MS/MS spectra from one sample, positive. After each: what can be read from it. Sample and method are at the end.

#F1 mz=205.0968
strong (>30%): 118.0640 [C8H8N+ from *c1c[nH]c2ccccc12] 146.0591 [C9H8NO+] 115.0532 [C9H7+] 143.0721
medium (5-30%): 144.0796 [C10H10N+] 117.0567 132.0799 [C9H10N+ from *Cc1c[nH]c2ccccc12] 130.0644 [C9H8N+ indolylmethyl (quinolinium)] 142.0645 [C10H8N+] 170.0606 [C11H8NO+]
-> C11H12N2O2, seen as [M+H]+. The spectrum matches Tryptophan, NC(Cc1c[nH]c2ccccc12)C(=O)O (MSI level 2). Class: Organoheterocyclic compounds > Indoles and derivatives. Elutes at 1.6 min.

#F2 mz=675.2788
strong (>30%): 332.1451
medium (5-30%): 245.0771 185.0922 [C8H13N2O3+] 333.1484 235.0929 157.0970 [C7H13N2O2+] 675.2830 [precursor] 217.0818
weak (<5%): 431.2136 314.1348
-> C27H43N6O14+; most likely C27H42N6O14 as [M+H]+. No structure assigned. (p = 0.99). Elutes at 1.8 min.

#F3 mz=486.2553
strong (>30%): 226.1183 [C10H16N3O3+] 115.0856 [C5H11N2O+] 486.2558 [precursor] 198.1237 [C9H16N3O2+]
medium (5-30%): 197.1281 [C10H17N2O2+] 148.0594 339.2026 261.1246 244.1653 227.1211
-> C21H36N5O8+; most likely C21H35N5O8 as [M+H]+. No structure assigned. Class: Polypeptides. (p = 0.97). Elutes at 1.9 min.

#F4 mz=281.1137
strong (>30%): 120.0798
medium (5-30%): 192.0928 220.0885 191.0856 103.0531 [C8H7+] 121.0831 166.0859 [C9H12NO2+]
weak (<5%): 203.0852 221.0931 131.0481
-> C13H17N2O5+; most likely C13H16N2O5 as [M+H]+. No structure assigned. (p = 1.00). Elutes at 2.0 min.

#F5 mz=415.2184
strong (>30%): 155.0809 [C7H11N2O2+] 284.1242 127.0862 [C6H11N2O+] 265.1561 102.0534 [C4H8NO2+] 415.2187 [precursor] 187.0718 [C7H11N2O4+]
medium (5-30%): 243.1339 159.0768 [C6H11N2O3+] 197.1275 [C10H17N2O2+]
-> C18H31N4O7+; most likely C18H30N4O7 as [M+H]+. No structure assigned. (p = 0.94). Elutes at 2.0 min.

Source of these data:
Organism: Photorhabdus or Xenorhabdus
Acquired on: impact
Preparation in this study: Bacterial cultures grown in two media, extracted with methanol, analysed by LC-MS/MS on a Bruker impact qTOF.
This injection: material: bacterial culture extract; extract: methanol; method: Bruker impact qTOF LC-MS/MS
Title: PhotoXeno Thai screen
